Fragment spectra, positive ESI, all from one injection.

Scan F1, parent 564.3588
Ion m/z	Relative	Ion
87.0441	999	C4H7O2+
89.0597	10000	C4H9O2+ (*CCOCCO)
133.0858	6387	C6H13O3+ (*CCOCCOCCO)
177.1120	1812	C8H17O4+ (*CCOCCOCCOCCO)
Best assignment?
Level 2: dodecaethylene glycol | C24H50O13 | [M+NH4]+ | C(COCCOCCOCCOCCOCCOCCOCCOCCOCCO)OCCOCCO. Observed at 3.0 min.

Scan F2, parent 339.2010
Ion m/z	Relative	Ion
59.0496	5762	C3H7O+
89.0599	1998	C4H9O2+
103.0389	10000	C4H7O3+
103.0752	1748	C5H11O2+
117.0546	2642	C5H9O3+
127.9428	459
174.9270	411
184.0190	401
305.3662	526
Annotation?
Likely formula C15H30O8 ([M+H]+, ion C15H31O8+). Class: Carboxylic acids and derivatives. Observed at 3.0 min.

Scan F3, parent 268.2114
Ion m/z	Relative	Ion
59.0496	5991	C3H7O+
73.0650	10000	C4H9O+
87.0805	3750	C5H11O+
89.0598	3728	C4H9O2+
103.0753	1660	C5H11O2+
117.0910	3560	C6H13O2+
131.1065	2394	C7H15O2+
133.0859	2003	C6H13O3+
147.1015	428	C7H15O3+
175.1330	768	C9H19O3+
209.1371	1224
251.1851	2910	C12H27O5+
Which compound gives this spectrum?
Likely formula C12H26O5 ([M+NH4]+, ion C12H30NO5+). Class: Organooxygen compounds. Observed at 3.0 min.
Ranked candidates for C12H26O5 [M+NH4]+: 0.30 1-[2-[2-[2-(2-methoxyethoxy)ethoxy]ethoxy]ethoxy]propane, CCCOCCOCCOCCOCCOC; 0.70 none of these

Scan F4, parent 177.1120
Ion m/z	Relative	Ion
55.9349	843
57.0703	813	C4H9+
59.0496	622	C3H7O+
75.0442	1157	C3H7O2+
88.0215	403
88.9685	471
103.0389	10000	C4H7O3+
119.0491	494
121.0493	530	C4H9O4+
128.9507	2430
131.9741	460
135.9455	964
146.9613	2406
153.9556	880
What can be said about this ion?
Likely formula C8H16O4 ([M+H]+, ion C8H17O4+). Observed at 3.0 min.
Ranked candidates for C8H16O4 [M+H]+: 0.11 (2-butoxyethoxy)acetic acid, CCCCOCCOCC(=O)O; 0.10 butyl 2-(2-hydroxyethoxy)acetate, CCCCOC(=O)COCCO; 0.79 none of these

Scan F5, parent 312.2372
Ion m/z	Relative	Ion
57.0340	664	C3H5O+
59.0496	10000	C3H7O+
89.0595	846	C4H9O2+
103.0753	4380	C5H11O2+
117.0909	1973	C6H13O2+
161.1173	1157	C8H17O3+
295.2103	1704	C14H31O6+
What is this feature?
Likely formula C14H30O6 ([M+NH4]+, ion C14H34NO6+). Class: Organooxygen compounds. Observed at 3.0 min.
Ranked candidates for C14H30O6 [M+NH4]+: 0.20 COCCOCCCOCCCOCCOCCOC (in silico); 0.80 none of these

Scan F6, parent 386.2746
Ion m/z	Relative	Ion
59.0496	5156	C3H7O+
87.0441	585	C4H7O2+
89.0597	10000	C4H9O2+
101.0597	756	C5H9O2+
103.0753	3533	C5H11O2+
133.0858	4419	C6H13O3+
147.1015	3589	C7H15O3+
161.1173	723	C8H17O3+
177.1121	464	C8H17O4+
191.1274	1133	C9H19O4+
205.1429	530	C10H21O4+
369.2478	1282	C17H37O8+
Which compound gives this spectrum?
Likely formula C17H36O8 ([M+NH4]+, ion C17H40NO8+). Class: Organooxygen compounds. Observed at 3.0 min.

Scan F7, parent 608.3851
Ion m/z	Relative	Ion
87.0441	1277	C4H7O2+
89.0597	10000	C4H9O2+
133.0859	5752	C6H13O3+
177.1121	1597	C8H17O4+
Best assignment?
[M+NH4]+ of C26H54O14. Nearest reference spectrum HO-PEG13-OH, OCCOCCOCCOCCOCCOCCOCCOCCOCCOCCOCCOCCOCCO; the fit is partial, so an isomer is as likely. Observed at 3.0 min.

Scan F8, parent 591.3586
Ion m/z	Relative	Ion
87.0441	1216	C4H7O2+
89.0597	10000	C4H9O2+
133.0859	5010	C6H13O3+
177.1118	1020	C8H17O4+
Identity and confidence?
C26H54O14, [M+H]+: HO-PEG13-OH or an isomer (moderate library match). C(COCCO)OCCOCCOCCOCCOCCOCCOCCOCCOCCOCCOCCO. Observed at 3.0 min.

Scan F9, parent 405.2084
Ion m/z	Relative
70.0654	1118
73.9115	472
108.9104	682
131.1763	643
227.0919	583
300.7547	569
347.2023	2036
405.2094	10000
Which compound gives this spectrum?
Unknown. Observed at 3.1 min.

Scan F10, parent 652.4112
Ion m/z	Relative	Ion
87.0441	1476	C4H7O2+
89.0597	10000	C4H9O2+
131.0703	453	C6H11O3+
133.0858	6128	C6H13O3+
177.1121	1593	C8H17O4+
What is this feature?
Level 3: C28H58O15 | [M+NH4]+ | HO-PEG14-OH or isomer | OCCOCCOCCOCCOCCOCCOCCOCCOCCOCCOCCOCCOCCOCCO. Observed at 3.1 min.

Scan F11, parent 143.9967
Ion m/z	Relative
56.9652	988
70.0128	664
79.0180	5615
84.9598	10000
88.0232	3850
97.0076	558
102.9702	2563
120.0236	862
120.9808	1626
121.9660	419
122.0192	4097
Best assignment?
Not annotated. Observed at 3.2 min.

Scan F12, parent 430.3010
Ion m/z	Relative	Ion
59.0496	3391	C3H7O+
87.0443	875	C4H7O2+
89.0597	10000	C4H9O2+
103.0753	2559	C5H11O2+
133.0859	5400	C6H13O3+
147.1017	2834	C7H15O3+
177.1125	1119	C8H17O4+
191.1276	1156	C9H19O4+
Which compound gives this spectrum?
Likely formula C19H40O9 ([M+NH4]+, ion C19H44NO9+). Class: Organooxygen compounds. Observed at 3.2 min.

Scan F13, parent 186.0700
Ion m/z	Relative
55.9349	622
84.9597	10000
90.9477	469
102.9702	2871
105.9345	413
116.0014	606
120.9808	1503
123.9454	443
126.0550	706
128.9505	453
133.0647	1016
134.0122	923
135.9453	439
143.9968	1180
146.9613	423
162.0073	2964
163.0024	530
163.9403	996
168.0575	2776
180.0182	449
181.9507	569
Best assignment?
Unassigned. Observed at 3.2 min.

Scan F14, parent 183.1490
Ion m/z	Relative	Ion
57.0703	1180	C4H9+
72.0810	10000	C4H10N+
100.0757	1183	C5H10NO+
113.9636	1774
131.9742	992
156.1384	853	C9H18NO+
Best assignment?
Composition C10H19N2O+; not identified further. Observed at 3.2 min.

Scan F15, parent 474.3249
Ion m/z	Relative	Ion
59.0496	2725	C3H7O+
87.0441	603	C4H7O2+
89.0597	10000	C4H9O2+
103.0754	1836	C5H11O2+
133.0858	5620	C6H13O3+
147.1015	1775	C7H15O3+
177.1127	651	C8H17O4+
191.1270	506	C9H19O4+
Identity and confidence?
Likely formula C21H44O10 ([M+NH4]+, ion C21H48NO10+). Observed at 3.3 min.
Ranked candidates for C21H44O10 [M+NH4]+: 0.12 CCOCCOCCOCCOCCOCCOCCOCCOCCOCCOC; 0.88 none of these

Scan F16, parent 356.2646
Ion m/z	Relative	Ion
59.0496	10000	C3H7O+
73.0651	3784	C4H9O+
89.0597	8340	C4H9O2+
90.9765	771
103.0753	3650	C5H11O2+
117.0910	5425	C6H13O2+
133.0856	3013	C6H13O3+
147.1015	1255	C7H15O3+
149.9857	595
161.1170	1428	C8H17O3+
339.2381	1447	C16H35O7+
339.3997	677
Which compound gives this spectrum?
Likely formula C16H34O7 ([M+NH4]+, ion C16H38NO7+). Class: Organooxygen compounds. Observed at 3.3 min.

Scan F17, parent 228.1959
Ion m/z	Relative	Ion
55.0548	645	C4H7+
57.0705	687	C4H9+
69.0703	619	C5H9+
72.0446	1962	C3H6NO+
81.0700	477	C6H9+
83.0858	5400	C6H11+
97.1011	415	C7H13+
128.9503	789
137.1326	1071	C10H17+
146.9606	670
163.9404	3635
165.1286	447
181.9510	2571
186.9556	906
210.1854	10000	C13H24NO+
228.1965	6504	precursor
What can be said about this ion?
Composition C13H26NO2+; not identified further. Observed at 3.3 min.

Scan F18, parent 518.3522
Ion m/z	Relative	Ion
59.0496	2235	C3H7O+
70.0657	486
87.0442	620	C4H7O2+
89.0597	10000	C4H9O2+
103.0752	471	C5H11O2+
133.0862	4912	C6H13O3+
147.1014	1536	C7H15O3+
177.1126	1483	C8H17O4+
Which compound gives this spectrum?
Likely formula C23H48O11 ([M+NH4]+, ion C23H52NO11+). Class: Organooxygen compounds. Observed at 3.3 min.

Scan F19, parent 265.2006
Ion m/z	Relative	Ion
57.0339	1555	C3H5O+
59.0496	10000	C3H7O+
73.0650	7700	C4H9O+
87.0805	991	C5H11O+
89.0595	784	C4H9O2+
117.0912	1616	C6H13O2+
131.1064	1741	C7H15O2+
What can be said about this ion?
Composition C13H29O5+; not identified further. Class: Organooxygen compounds. Observed at 3.4 min.

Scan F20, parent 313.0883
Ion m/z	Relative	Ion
84.9596	652
99.0440	693	C5H7O2+
153.0858	398
155.0318	3281	C5H8NaO4+
159.0653	3672	C7H11O4+
160.0695	426
174.8995	506
181.0470	2642	C7H10NaO4+
213.0734	630	C8H14NaO5+
227.0910	430	C11H15O5+
240.2157	390
248.9000	723
313.0887	10000	precursor
What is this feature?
Likely formula C12H18O8 ([M+Na]+, ion C12H18NaO8+). Observed at 3.5 min.
Ranked candidates for C12H18O8 [M+Na]+: 0.17 COC(=O)CCC(=O)OCCOC(=O)CCC(=O)OC; 0.11 2-(2-acetyloxypropanoyloxy)ethyl 2-acetyloxypropanoate, CC(=O)OC(C)C(=O)OCCOC(=O)C(C)OC(C)=O; 0.10 2,3-diacetyloxypropyl 2-acetyloxypropanoate, CC(=O)OCC(COC(=O)C(C)OC(C)=O)OC(C)=O; 0.09 2-(3-acetyloxypropanoyloxy)ethyl 3-acetyloxypropanoate, CC(=O)OCCC(=O)OCCOC(=O)CCOC(C)=O; 0.53 none of these

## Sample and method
Organism: Homo sapiens
Instrument: Q Exactive
Material: saliva
Time: 16:00 h
Extract: 80% methanol
Title: SEED - Saliva Dataset
Accession: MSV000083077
